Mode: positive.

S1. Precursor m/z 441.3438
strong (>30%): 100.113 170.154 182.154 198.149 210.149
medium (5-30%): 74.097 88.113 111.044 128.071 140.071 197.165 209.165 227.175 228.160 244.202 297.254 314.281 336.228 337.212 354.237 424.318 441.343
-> Likely formula C23H44N4O4 ([M+H]+, ion C23H45N4O4+). Retention time: 313 s.
Peaks:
  74.097 C4H12N+
  88.113 C5H14N+
  100.113 C6H14N+
  111.044 C6H7O2+
  128.071 C6H10NO2+
  140.071 C7H10NO2+
  170.154 C10H20NO+
  182.154 C11H20NO+
  197.165 C11H21N2O+
  198.149 C11H20NO2+
  209.165 C12H21N2O+
  210.149 C12H20NO2+
  227.175 C12H23N2O2+
  228.160 C12H22NO3+
  244.202 C12H26N3O2+
  297.254 C17H33N2O2+
  314.281 C17H36N3O2+
  424.318 C23H42N3O4+ (NH3 lost)
  441.343 C23H45N4O4+ precursor

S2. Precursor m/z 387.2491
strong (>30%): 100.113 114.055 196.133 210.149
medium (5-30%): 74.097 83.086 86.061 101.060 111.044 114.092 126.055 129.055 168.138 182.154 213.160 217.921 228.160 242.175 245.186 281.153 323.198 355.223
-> Likely formula C19H34N2O6 ([M+H]+, ion C19H35N2O6+). Retention time: 318 s.
Peaks:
  74.097 C4H12N+
  83.086 C6H11+
  86.061 C4H8NO+
  100.113 C6H14N+
  101.060 C5H9O2+
  111.044 C6H7O2+
  114.055 C5H8NO2+
  114.092 C6H12NO+
  126.055 C6H8NO2+
  129.055 C6H9O3+
  168.138 C10H18NO+
  182.154 C11H20NO+
  196.133 C11H18NO2+
  210.149 C12H20NO2+
  213.160 C11H21N2O2+
  228.160 C12H22NO3+
  242.175 C13H24NO3+
  245.186 C12H25N2O3+
  323.198 C17H27N2O4+ (C2H8O2 lost)
  355.223 C18H31N2O5+ (CH4O lost)

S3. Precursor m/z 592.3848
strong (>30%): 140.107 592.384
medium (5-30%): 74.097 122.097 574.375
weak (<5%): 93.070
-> Composition C33H54NO8+; not identified further. Retention time: 284 s.
Peaks:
  74.097 C4H12N+
  122.097 C8H12N+
  140.107 C8H14NO+
  574.375 C33H52NO7+ (H2O lost)
  592.384 C33H54NO8+ precursor

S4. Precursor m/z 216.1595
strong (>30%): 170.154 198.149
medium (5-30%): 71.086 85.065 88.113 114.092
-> Likely formula C11H21NO3 ([M+H]+, ion C11H22NO3+). Retention time: 294 s.
Peaks:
  71.086 C5H11+
  85.065 C5H9O+
  88.113 C5H14N+
  114.092 C6H12NO+
  170.154 C10H20NO+ (CH2O2 lost)
  198.149 C11H20NO2+ (H2O lost)
Structure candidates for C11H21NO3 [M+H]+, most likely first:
  6-oxo-6-(pentylamino)hexanoic acid, CCCCCNC(=O)CCCCC(=O)O 39%
  6-(3-methylbutylamino)-6-oxohexanoic acid, CC(C)CCNC(=O)CCCCC(=O)O 19%
  6-(2-methylbutylamino)-6-oxohexanoic acid, CCC(C)CNC(=O)CCCCC(=O)O 9%
  none of these 33%

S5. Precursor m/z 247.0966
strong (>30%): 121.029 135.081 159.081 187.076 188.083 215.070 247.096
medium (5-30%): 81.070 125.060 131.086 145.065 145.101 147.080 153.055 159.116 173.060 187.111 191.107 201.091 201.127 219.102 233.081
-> Composition C14H15O4+; not identified further. Possibly formed in the source. Retention time: 325 s.
Peaks:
  81.070 C6H9+
  121.029 C7H5O2+
  125.060 C7H9O2+
  131.086 C10H11+
  135.081 C9H11O+
  145.065 C10H9O+
  145.101 C11H13+
  147.080 C10H11O+
  153.055 C8H9O3+ (C6H6O lost)
  159.081 C11H11O+ (C3H4O3 lost)
  159.116 C12H15+ (C2O4 lost)
  173.060 C11H9O2+ (C3H6O2 lost)
  187.076 C12H11O2+ (C2H4O2 lost)
  188.083 C12H12O2+•
  191.107 C12H15O2+ (C2O2 lost)
  201.091 C13H13O2+ (CH2O2 lost)
  215.070 C13H11O3+ (CH4O lost)
  219.102 C13H15O3+ (CO lost)
  233.081 C13H13O4+ (CH2 lost)
  247.096 C14H15O4+ precursor

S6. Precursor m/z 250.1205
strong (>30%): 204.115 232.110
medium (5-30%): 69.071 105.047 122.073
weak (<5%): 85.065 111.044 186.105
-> Likely formula C11H20ClNO3 ([M+H]+, ion C11H21ClNO3+). Class: Fatty Acyls. Retention time: 297 s.
Peaks:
  69.071 C5H9+
  105.047 C5H10Cl+
  111.044 C6H7O2+
  122.073 C5H13ClN+
  204.115 C10H19ClNO+ (CH2O2 lost)
  232.110 C11H19ClNO2+ (H2O lost)
Structure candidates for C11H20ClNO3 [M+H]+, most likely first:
  O=C(O)CCCCC(=O)NCCCCCCl (in silico) 21%
  none of these 79%

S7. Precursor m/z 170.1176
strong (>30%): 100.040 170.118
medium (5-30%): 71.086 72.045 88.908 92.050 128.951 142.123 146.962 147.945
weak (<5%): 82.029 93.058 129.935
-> Composition C9H16NO2+; not identified further. Possibly formed in the source. Retention time: 315 s.
Peaks:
  71.086 C5H11+ (C4H5NO2 lost)
  72.045 C3H6NO+ (C6H10O lost)
  92.050 C6H6N+ (C3H10O2 lost)
  100.040 C4H6NO2+ (C5H10 lost)
  142.123 C8H16NO+ (CO lost)
  170.118 C9H16NO2+ precursor

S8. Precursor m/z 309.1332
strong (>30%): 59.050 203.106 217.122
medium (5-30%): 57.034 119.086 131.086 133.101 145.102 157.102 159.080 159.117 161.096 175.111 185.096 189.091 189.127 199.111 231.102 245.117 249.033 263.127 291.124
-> Likely formula C16H20O6 ([M+H]+, ion C16H21O6+). Retention time: 285 s.
Peaks:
  57.034 C3H5O+
  59.050 C3H7O+
  119.086 C9H11+
  131.086 C10H11+
  133.101 C10H13+
  145.102 C11H13+
  157.102 C12H13+
  159.080 C11H11O+
  159.117 C12H15+
  161.096 C11H13O+
  175.111 C12H15O+
  185.096 C13H13O+
  189.091 C12H13O2+
  199.111 C14H15O+
  203.106 C13H15O2+
  231.102 C14H15O3+ (C2H6O3 lost)
  245.117 C15H17O3+ (CH2O2 + H2O lost)
  291.124 C16H19O5+ (H2O lost)

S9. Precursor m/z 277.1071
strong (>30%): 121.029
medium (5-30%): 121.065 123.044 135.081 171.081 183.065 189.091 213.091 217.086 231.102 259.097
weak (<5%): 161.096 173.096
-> Likely formula C15H16O5 ([M+H]+, ion C15H17O5+). Retention time: 308 s.
Peaks:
  121.029 C7H5O2+
  121.065 C8H9O+
  123.044 C7H7O2+
  135.081 C9H11O+
  161.096 C11H13O+
  171.081 C12H11O+
  183.065 C9H11O4+ (C6H6O lost)
  189.091 C12H13O2+ (C3H4O3 lost)
  213.091 C14H13O2+ (CH2O2 + H2O lost)
  217.086 C13H13O3+ (C2H4O2 lost)
  231.102 C14H15O3+ (CH2O2 lost)
  259.097 C15H15O4+ (H2O lost)

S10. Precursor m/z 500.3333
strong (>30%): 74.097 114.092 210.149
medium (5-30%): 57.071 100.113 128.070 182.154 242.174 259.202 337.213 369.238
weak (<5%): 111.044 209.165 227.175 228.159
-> Likely formula C25H45N3O7 ([M+H]+, ion C25H46N3O7+). Retention time: 310 s.
Peaks:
  57.071 C4H9+
  74.097 C4H12N+
  100.113 C6H14N+
  111.044 C6H7O2+
  114.092 C6H12NO+
  128.070 C6H10NO2+
  182.154 C11H20NO+
  209.165 C12H21N2O+
  210.149 C12H20NO2+
  259.202 C13H27N2O3+
  337.213 C18H29N2O4+

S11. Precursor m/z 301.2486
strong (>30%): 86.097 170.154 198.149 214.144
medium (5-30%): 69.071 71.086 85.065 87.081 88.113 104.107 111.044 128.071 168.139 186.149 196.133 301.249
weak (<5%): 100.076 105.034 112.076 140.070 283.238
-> Composition C16H33N2O3+; not identified further. Class: Fatty Acyls. Retention time: 295 s.
Peaks:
  69.071 C5H9+
  71.086 C5H11+
  85.065 C5H9O+
  86.097 C5H12N+
  87.081 C5H11O+
  88.113 C5H14N+
  100.076 C5H10NO+
  104.107 C5H14NO+
  111.044 C6H7O2+
  128.071 C6H10NO2+
  168.139 C10H18NO+
  170.154 C10H20NO+
  186.149 C10H20NO2+
  198.149 C11H20NO2+
  214.144 C11H20NO3+ (C5H13N lost)
  301.249 C16H33N2O3+ precursor

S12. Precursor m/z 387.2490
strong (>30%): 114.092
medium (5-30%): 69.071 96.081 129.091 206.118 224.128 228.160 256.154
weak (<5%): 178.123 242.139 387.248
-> Likely formula C19H34N2O6 ([M+H]+, ion C19H35N2O6+). Retention time: 290 s.
Peaks:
  69.071 C5H9+
  96.081 C6H10N+
  114.092 C6H12NO+
  129.091 C7H13O2+
  206.118 C12H16NO2+
  224.128 C12H18NO3+
  228.160 C12H22NO3+
  256.154 C13H22NO4+
  387.248 C19H35N2O6+ precursor

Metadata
Source given for the study: environmental samples
MS platform: Q Exactive
This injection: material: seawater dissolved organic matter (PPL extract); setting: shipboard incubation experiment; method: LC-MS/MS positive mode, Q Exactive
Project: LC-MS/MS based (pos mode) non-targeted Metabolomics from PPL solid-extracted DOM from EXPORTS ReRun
Tags: dom, EXPORTS, Marine Metabolomics
